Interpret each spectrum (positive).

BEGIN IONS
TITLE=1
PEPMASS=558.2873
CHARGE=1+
101.070 2
102.053 2
115.085 17 C5H11N2O+
116.070 4
120.080 2
129.102 2
133.060 3
136.062 4
173.128 13 C8H17N2O2+
198.124 13
201.124 4
215.139 3
217.083 3
226.083 3
226.119 53 C10H16N3O3+
227.067 5
227.120 5
243.109 11
244.093 9
244.129 14
245.076 3
261.120 15
298.117 39 C16H16N3O3+
299.120 9
340.161 3
341.146 15 C14H21N4O6+
358.173 100 C14H24N5O6+
359.175 11
360.178 3
426.235 2
558.289 5 C23H40N7O9+ precursor
END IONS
Ion C23H40N7O9+, likely [M+H]+ of C23H39N7O9; structure open. Confidence 0.98. tR 106 s.

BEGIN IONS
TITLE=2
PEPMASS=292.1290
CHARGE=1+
95.059 6 C5H7N2+
102.053 5 C4H8NO2+
103.053 18 C8H7+
105.067 6 C3H9N2O2+
106.050 7 C3H8NO3+
107.049 7 C7H7O+
110.070 15 C5H8N3+
112.088 5
115.051 12 C4H7N2O2+
118.064 21 C8H8N+
120.080 100
121.083 14
129.101 6 C6H13N2O+
130.065 44 C9H8N+
130.087 5 C6H12NO2+
131.048 5 C9H7O+
132.043 11 C8H6NO+
132.079 21 C9H10N+
142.064 7 C10H8N+
143.071 6 C7H11O3+
144.080 15 C10H10N+
145.083 5
146.059 67 C9H8NO+
157.076 5 C10H9N2+
158.060 31 C10H8NO+
158.086 5
159.064 5
159.091 23 C10H11N2+
160.077 9
166.086 12 C9H12NO2+
170.060 5 C11H8NO+
188.071 100 C11H10NO2+
189.075 10
201.103 17 C12H13N2O+ (loss of C2H5NO3)
205.098 5 C11H13N2O2+ (loss of C3H5NO2)
247.108 11 C13H15N2O3+ (loss of CH3NO)
END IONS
Ion C14H18N3O4+, likely [M+H]+ of C14H17N3O4; structure open. Confidence 0.93. tR 146 s.
Possible structures for C14H17N3O4 [M+H]+ (probability): NC(CO)C(=O)NC(Cc1c[nH]c2ccccc12)C(=O)O 10% | other 90%

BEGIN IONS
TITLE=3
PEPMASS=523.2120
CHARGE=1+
101.070 85 C4H9N2O+
120.081 54
129.066 26 C5H9N2O2+
133.061 60 C4H9N2O3+
147.075 21 C5H11N2O3+
157.060 34 C6H9N2O3+
166.086 32 C9H12NO2+
183.150 49 C10H19N2O+
185.055 84
197.129 24 C10H17N2O2+
202.082 19 C7H12N3O4+
211.145 33
212.102 21 C9H14N3O3+
217.118 68
230.077 88
231.062 64
244.093 48
244.129 23
244.165 26
247.105 34
248.088 100
276.135 52
277.120 74
294.144 37
312.191 26
318.164 28
328.128 21 C17H18N3O4+
331.127 29 C17H19N2O5+
341.217 45
342.094 24
358.135 29
359.119 65
360.124 22
392.147 20
443.157 21 C21H23N4O7+ (loss of CH8N2O2)
461.168 20 C21H25N4O8+ (loss of CH6N2O)
END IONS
Ion C22H31N6O9+, likely [M+H]+ of C22H30N6O9; structure open. Confidence 0.99. tR 153 s.

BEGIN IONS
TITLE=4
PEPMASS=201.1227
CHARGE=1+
98.059 38 C5H8NO+
100.075 17 C5H10NO+
104.049 20 C7H6N+ (loss of C2H11NO3)
105.068 14 C8H9+ (loss of CH8N2O3)
110.094 17 C7H12N+ (loss of C2H5NO3)
112.026 17
115.053 28
117.057 41
118.063 100 C8H8N+ (loss of CH9NO3)
120.078 14
123.076 13 C3H11N2O3+ (loss of C6H6)
124.110 32 C8H14N+ (loss of CH3NO3)
126.124 14
130.063 14 C9H8N+ (loss of H9NO3)
132.081 19
135.945 17
141.057 16
142.067 21
143.070 27 C7H11O3+ (loss of C2H6N2)
144.081 19
145.081 13
146.059 20
153.067 14 C7H9N2O2+ (loss of C2H8O)
154.072 72
155.079 15 C7H11N2O2+ (loss of C2H6O)
157.104 13
158.082 13
158.120 12
169.133 23
170.135 17
172.049 14
175.086 12
182.077 14
188.072 14
197.129 22
198.134 21
END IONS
Composition C9H17N2O3+; not identified further. May be an in-source fragment. Confidence 0.93. tR 268 s.

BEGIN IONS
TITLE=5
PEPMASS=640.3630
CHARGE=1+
126.054 9 C6H8NO2+
183.149 27 C10H19N2O+
185.164 6 C10H21N2O+
195.113 6 C10H15N2O2+
199.108 10 C9H15N2O3+
200.140 5
201.122 6 C9H17N2O3+
211.144 30 C11H19N2O2+
212.103 18
213.123 7 C10H17N2O3+
213.159 5 C11H21N2O2+
217.118 47
218.121 18
227.103 17
229.119 7
229.154 10 C11H21N2O3+
244.129 7
245.128 5 C14H17N2O2+
296.161 7
297.164 5
312.155 8
314.171 100
315.174 76
316.184 29
325.187 12
356.145 6 C15H22N3O7+
392.238 7
413.239 25
414.242 6
420.232 8
422.239 5
428.258 7
473.224 20 C20H33N4O9+
527.282 8
618.332 6
640.365 40 C29H50N7O9+ precursor
END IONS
Ion C29H50N7O9+, likely [M+H]+ of C29H49N7O9; structure open. Likely class: Polypeptides. Confidence 0.90. tR 276 s.

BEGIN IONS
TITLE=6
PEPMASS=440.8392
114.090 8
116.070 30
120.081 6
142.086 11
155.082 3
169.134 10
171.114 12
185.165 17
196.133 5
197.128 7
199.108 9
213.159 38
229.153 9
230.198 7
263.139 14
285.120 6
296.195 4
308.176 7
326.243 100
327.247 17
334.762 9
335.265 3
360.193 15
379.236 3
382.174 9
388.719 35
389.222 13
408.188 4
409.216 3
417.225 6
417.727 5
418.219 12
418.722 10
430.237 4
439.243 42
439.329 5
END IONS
Unknown. tR 361 s.

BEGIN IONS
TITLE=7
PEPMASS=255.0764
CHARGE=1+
95.061 3
95.085 3
97.102 3
103.054 2
105.034 3
115.960 3
117.058 3
117.959 2
128.053 3
129.052 2
129.069 3
130.065 4 C9H8N+
137.046 3
140.048 4
141.054 3
142.064 2
147.041 3
154.064 32 C11H8N+
154.160 3
155.063 7
176.076 2
181.076 100 C12H9N2+ (loss of C2H2O3)
182.077 15
191.058 3
193.067 2
201.101 2
209.071 97 C13H9N2O+ (loss of CH2O2)
209.097 3
210.074 13
227.082 58 C13H11N2O2+ (loss of CO)
228.085 10
229.095 10
237.065 7 C14H9N2O2+ (loss of H2O)
244.123 3
249.077 2
255.078 6 C14H11N2O3+ precursor
END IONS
Ion C14H11N2O3+, likely [M+H]+ of C14H10N2O3; structure open. Confidence 0.96. tR 414 s.
Possible structures for C14H10N2O3 [M+H]+ (probability): 9H-Pyrido(3,4-b)indole-3-carboxylic acid, 1-acetyl-, CC(=O)c1nc(C(=O)O)cc2c1[nH]c1ccccc12 15% | O=C(O)c1cc2c([nH]c3ccccc32)c(C=CO)n1 (in silico) 10% | other 75%

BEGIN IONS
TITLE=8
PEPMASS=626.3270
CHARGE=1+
116.069 47 C5H10NO2+
131.048 7 C9H7O+
138.090 7 C8H12NO+
145.050 7
183.149 93 C10H19N2O+
205.074 8 C14H9N2+
211.143 74 C11H19N2O2+
215.111 7
215.138 8 C10H19N2O3+
221.130 8
229.153 35 C11H21N2O3+
231.095 10
245.127 7 C14H17N2O2+
255.114 7
273.135 100
274.136 26
301.129 61
302.130 13
326.207 53
327.210 21
338.207 10
339.201 7
350.181 7
358.193 8
360.191 8
374.152 7
379.245 10
398.181 23 C20H24N5O4+
427.254 21
469.697 8
475.166 8
511.271 12
534.250 7
578.305 8 C30H40N7O5+ (loss of CH4O2)
596.201 8
623.235 8
END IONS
Ion C31H44N7O7+, likely [M+H]+ of C31H43N7O7; structure open. Confidence 0.91. tR 435 s.

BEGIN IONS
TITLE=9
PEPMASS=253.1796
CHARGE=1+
95.048 20 C6H7O+
95.084 3 C7H11+
99.006 3 C4H3O3+
103.054 2 C8H7+
105.068 4 C8H9+
107.049 4 C7H7O+
107.084 2 C8H11+
109.063 6 C7H9O+
110.071 2
111.043 12 C6H7O2+
115.961 2
117.960 2
119.085 3 C9H11+
119.955 2
121.027 4 C7H5O2+
123.043 4 C7H7O2+
127.075 4 C7H11O2+
135.043 5 C8H7O2+
139.038 20 C7H7O3+
140.045 2
152.063 2
154.063 2
155.068 4 C8H11O3+ (loss of C7H14)
165.069 2
167.085 2
169.087 5 C9H13O3+ (loss of C6H12)
181.087 9 C10H13O3+ (loss of C5H12)
182.092 2
183.101 2 C10H15O3+ (loss of C5H10)
195.081 2
197.116 14 C11H17O3+ (loss of C4H8)
210.125 8
211.132 8 C12H19O3+ (loss of C3H6)
213.091 4
214.055 2
253.180 100 C15H25O3+ precursor
END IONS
Ion C15H25O3+, likely [M+H]+ of C15H24O3; structure open. Confidence 0.98. tR 555 s.

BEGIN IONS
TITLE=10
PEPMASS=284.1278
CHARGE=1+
105.032 16 C7H5O+
105.068 7 C8H9+
115.054 10 C9H7+
141.069 21 C11H9+
143.072 19
144.080 18 C10H10N+
156.081 11 C11H10N+
167.074 16
168.082 16 C12H10N+
169.066 7 C12H9O+
170.060 8 C11H8NO+
178.077 14
193.101 13 C15H13+ (loss of C2H5NO3)
194.095 12 C14H12N+ (loss of C3H6O3)
195.104 9
196.076 56 C13H10NO+ (loss of C4H8O2)
197.059 10 C13H9O2+ (loss of C4H9NO)
197.079 10
210.127 10 C15H16N+ (loss of C2H2O3)
211.112 57 C15H15O+ (loss of C2H3NO2)
212.072 9
212.115 7
221.094 8 C16H13O+ (loss of CH5NO2)
223.099 17
224.071 68 C14H10NO2+ (loss of C3H8O)
225.075 16
238.123 21 C16H16NO+ (loss of CH2O2)
239.072 11
239.106 22 C16H15O2+ (loss of CH3NO)
241.073 100
242.079 20
251.095 10
266.117 26 C17H16NO2+ (loss of H2O)
267.101 11 C17H15O3+ (loss of NH3)
269.104 8
284.129 37 C17H18NO3+ precursor
END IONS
Level 4: C17H17NO3 | [M+H]+. tR 609 s.

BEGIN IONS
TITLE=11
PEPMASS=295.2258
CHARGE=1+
95.010 1
95.048 5 C6H7O+
95.084 8 C7H11+
98.034 2
99.006 1 C4H3O3+
109.027 2 C6H5O2+
109.100 2 C8H13+
113.023 2 C5H5O3+
115.964 4
117.958 4
118.918 1
121.102 2 C9H13+
123.043 2 C7H7O2+
125.023 2 C6H5O3+
135.044 2 C8H7O2+
137.097 3 C9H13O+
139.039 1 C7H7O3+
153.079 1
155.106 2 C9H15O2+
181.064 1
197.118 3 C11H17O3+ (loss of C7H14)
198.118 1
204.092 1
209.117 2 C12H17O3+ (loss of C6H14)
223.132 2 C13H19O3+ (loss of C5H12)
224.143 2
225.148 10 C13H21O3+ (loss of C5H10)
226.151 2
231.081 2
237.147 2 C14H21O3+ (loss of C4H10)
239.164 5 C14H23O3+ (loss of C4H8)
240.165 1
249.089 1
253.180 4 C15H25O3+ (loss of C3H6)
265.124 3
295.226 100 C18H31O3+ precursor
END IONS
Ion C18H31O3+, likely [M+H]+ of C18H30O3; structure open. Confidence 0.95. tR 647 s.

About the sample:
Species: Photorhabdus or Xenorhabdus
Instrument: impact
Study design: A screen of 114 Photorhabdus and Xenorhabdus strains from Thailand, each extracted with methanol after growth in two different media. The aim is to profile the secondary metabolites of the strains.
Preparation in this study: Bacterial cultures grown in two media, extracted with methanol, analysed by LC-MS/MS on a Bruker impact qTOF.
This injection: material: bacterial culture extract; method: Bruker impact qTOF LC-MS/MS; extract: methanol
Study: PhotoXeno Thai screen
Accession: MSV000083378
